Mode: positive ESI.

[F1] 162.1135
84.0440 8 C4H6NO+ (loss of C3H10O2)
99.0429 1
102.0555 2 C4H8NO2+ (loss of C3H8O)
103.0394 4 C4H7O3+ (loss of C3H9N)
116.0709 22 C5H10NO2+ (loss of C2H6O)
117.0763 1
130.0504 14
131.0541 2
144.0678 2
145.0519 6
162.1132 100 C7H16NO3+ (precursor)
What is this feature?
Ion formula C7H16NO3+; adduct and structure open. RT = 0.3 min

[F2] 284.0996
135.0316 14 C7H5NO2+•
152.0562 100
153.0409 6 C5H5N4O2+
153.0609 13
284.1024 4 C10H14N5O5+ (precursor)
What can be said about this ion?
Likely formula C10H13N5O5 ([M+H]+, ion C10H14N5O5+). Class: Purine nucleosides. RT = 1.0 min.
Ranked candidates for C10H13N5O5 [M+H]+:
  0.21 Guanosine, Nc1nc2c(ncn2C2OC(CO)C(O)C2O)c(=O)[nH]1
  0.79 other

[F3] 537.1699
137.0458 100
138.0481 8
268.1061 27
269.0902 40 C11H9N8O+
270.0959 6
Which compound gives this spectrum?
Ion formula C20H25N8O10+; adduct and structure open. Class: Purine nucleosides. RT = 1.0 min.
Ranked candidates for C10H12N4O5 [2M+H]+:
  0.30 Inosine, O=c1nc[nH]c2c1ncn2C1OC(CO)C(O)C1O
  0.70 other

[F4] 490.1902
120.0831 3
143.0554 6
149.0532 3
166.0883 22
178.0787 3
216.1080 4
219.1436 5
244.0967 6 C14H14NO3+
245.0641 3
246.1077 4
264.1205 15
292.1197 22 C15H18NO5+
302.0479 3
310.1294 54 C15H20NO6+
311.1370 9
472.1138 6
472.1833 100 C21H30NO11+ (loss of H2O)
473.1987 12
474.1874 9
490.1960 17 C21H32NO12+ (precursor)
Which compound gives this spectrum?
Likely formula C21H31NO12 ([M+H]+, ion C21H32NO12+). RT = 2.0 min.
Ranked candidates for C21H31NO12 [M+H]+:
  0.30 O=C(O)C(Cc1ccccc1)NCC1(O)OCC(O)C(OC2OC(CO)C(O)C(O)C2O)C1O
  0.05 O=C(O)C(Cc1ccccc1)NCC1(O)OC(CO)C(OC2OC(CO)C(O)C(O)C2O)C1O (in silico)
  0.65 other

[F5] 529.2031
85.0267 7
110.0753 6
112.0804 5
128.0623 6
130.0636 9
133.0872 7 C6H13O3+
136.0639 5
141.0540 5 C7H9O3+
144.0800 7
152.0574 17
154.0498 5 C7H8NO3+
156.0794 7
157.0873 6 C8H13O3+
160.0758 7 C10H10NO+
183.0906 10
188.0723 29
189.0714 7
198.0942 15
205.0989 14
229.0966 65 C13H13N2O2+
230.1009 17
258.1112 7
276.1228 27 C15H18NO4+
293.0783 6 C13H13N2O6+
296.0908 7
332.1115 28 C14H20O9+•
349.1412 46 C17H21N2O6+
350.1462 8
433.1748 10
494.1700 9
499.2327 5
511.1160 5
511.1911 100 C23H31N2O11+ (loss of H2O)
512.1972 26
527.1530 9
529.1983 48 C23H33N2O12+ (precursor)
Best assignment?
Likely formula C23H32N2O12 ([M+H]+, ion C23H33N2O12+). RT = 2.6 min.
Ranked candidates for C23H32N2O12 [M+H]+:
  0.12 NC(Cc1c[nH]c2ccccc12)C(=O)OC1C(OC2(CO)OC(CO)C(O)C2O)OC(CO)C(O)C1O
  0.88 other

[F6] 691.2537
119.0336 10 C4H7O4+
127.0389 22 C6H7O3+
136.0587 24
160.0760 9 C10H10NO+
182.0980 9 C10H13FNO+
188.0701 19
189.0785 11
228.7963 9
229.0635 11
229.0971 38 C13H13N2O2+
230.1003 9
246.1135 8
274.1100 8
276.1288 11 C12H18F2N2O3+•
314.0721 9
331.1287 11
332.1091 17
349.1378 46
350.1459 14
440.1464 9
447.3359 8
511.1960 12
512.1782 10
513.1914 8
551.4429 10
553.4960 8
554.3154 9
580.0654 10
584.2777 10
586.6141 9
586.9900 9
626.7093 10
648.0856 13
673.1741 15
673.2468 100 C31H35F2N6O9+ (loss of H2O)
674.2531 32
Identity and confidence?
C31H37F2N6O10+ fits the precursor and fragments; [M+H]+ of C31H36F2N6O10. Structure not assigned. RT = 2.8 min

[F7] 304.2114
84.0410 7
85.0287 28 C4H5O2+
105.0321 4
109.1133 5
120.0797 6
136.9892 5
144.1013 4 C7H14NO2+
145.0528 17
156.9786 5
165.0517 8
166.0934 6
178.9471 5
188.0708 5
188.9151 5
190.1063 5
191.0265 4
205.0211 7
210.8993 6
214.0080 6
229.0372 4
231.0145 6
234.0386 4
239.0277 6
239.0593 4
257.0064 7
261.0659 6
268.0985 4
273.9628 8
288.0238 5
301.8177 6
304.2129 100 C15H30NO5+ (precursor)
Identity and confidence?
[M+H]+ of CAR 8:0;O, C15H29NO5 (rule-based lipid annotation). Only the carbons, unsaturation and extra oxygens of the chain are known. RT = 4.0 min

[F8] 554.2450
109.0667 9 C4H10FO2+
115.1282 11
170.0261 11 C5H6N4OS+•
175.1472 8
187.0337 8
195.0354 7
218.9486 7
267.0493 9 C16H11O2S+
273.1209 9 C11H13N8O+
315.1263 9
327.1299 11
337.2409 8
359.0660 9
392.2308 8
418.9173 7
436.3496 9
446.1696 8 C24H23FN6S+•
451.1563 11 C20H21N9O2S+•
454.1990 7
472.2019 11
476.1876 8 C24H26N7O2S+ (loss of C2H7FN2)
486.1131 9
500.2104 20
506.2167 10
506.6801 11
507.1726 7
518.2200 29 C26H30N8O2S+•
519.2351 12 C26H30FN9S+•
522.7853 9
536.2344 53 C26H31FN9OS+ (loss of H2O)
538.2611 7
540.1298 8
544.7347 11
545.5792 7
551.3762 7
554.2477 100 C26H33FN9O2S+ (precursor)
What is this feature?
Formula only (level 4): C26H32FN9O2S, [M+H]+. RT = 5.2 min

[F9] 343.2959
85.0211 4
95.0823 3
123.1205 5
137.0939 4
149.0121 4
163.0815 9
183.1948 4
195.0718 4
207.0129 6
212.9282 4
230.1952 4
238.9754 3
240.1651 4
240.2333 100 C15H30NO+
241.2122 4
241.2455 11
243.1140 5
246.9351 5
248.9819 6
260.0221 5
263.0118 4
275.9617 5
282.0619 4
283.2032 3
288.1864 4
313.1626 4
326.0157 4
341.2580 4
341.3251 5
Annotation?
Ion formula C19H39N2O3+; adduct and structure open. Class: Carboxylic acids and derivatives. RT = 6.6 min

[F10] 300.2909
95.0706 4
95.0859 8 C7H11+
97.0993 3
98.1023 3
111.1140 4
133.0669 4
149.1364 3
151.0552 4
154.1600 3
180.1824 5
185.2053 5
198.2242 18
211.2065 3
215.9941 3
221.2309 4
248.9625 3
252.2713 18
253.2868 5
256.2116 7
264.2678 10
282.0094 4
282.2787 100 C18H36NO+ (loss of H2O)
283.0321 4
283.2804 24
284.2898 5
285.1859 11
298.1530 3
300.2934 26 C18H38NO2+ (precursor)
Best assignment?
Ion formula C18H38NO2+; adduct and structure open. RT = 7.8 min

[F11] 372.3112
81.0714 4
83.0864 2 C6H11+
85.0278 27 C4H5O2+
97.1006 2 C7H13+
119.0841 2
129.0883 2
135.0804 4 C9H11O+
145.1087 3
149.0078 2
157.9728 2
187.1488 2 C14H19+
207.1637 2
209.0207 2
214.0588 2
215.9873 2
247.2943 2
280.0930 2
280.1457 3
281.1615 4
285.1411 2
291.1117 2
295.1025 2
313.2333 7
314.1083 2
315.1978 2
316.9487 3
318.9551 2
325.6743 4
326.9280 2
328.9706 3
329.9572 3
337.1933 2
344.6834 2
352.1845 2
357.9994 2
372.3135 100 C21H42NO4+ (precursor)
Annotation?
Ion formula C21H42NO4+; adduct and structure open. Class: Fatty Acyls. RT = 7.9 min

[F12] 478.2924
93.0667 3
121.0944 4
154.1218 3
158.0310 4
160.1123 4 C11H14N+
184.0706 4
189.0928 4
197.1315 4 C8H22O3P+
198.9175 5
222.1879 4
229.1314 4
262.0733 6
266.2305 4
266.9853 4
271.2861 6
289.0787 3
306.2695 6
337.2745 83 C21H37O3+
338.2812 11 C17H41NO3P+
339.2848 7
366.0852 4
369.1406 6
376.3911 4
382.1378 5
417.2498 4
417.2854 4
422.6786 4
429.1794 5
430.1752 4
432.7546 4
437.2827 4
440.6620 4
460.2823 21 C23H43NO6P+ (loss of H2O)
475.7696 4
476.1955 4
478.2947 100 C23H45NO7P+ (precursor)
Which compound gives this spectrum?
Level 3: LPE 18:2 | C23H44NO7P | [M+H]+. RT = 8.0 min

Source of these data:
Sample origin: Mus musculus
Instrument: Bruker impact HD (Q-TOF)
Time: embryonic day 17.5
Material: fetal liver
Study: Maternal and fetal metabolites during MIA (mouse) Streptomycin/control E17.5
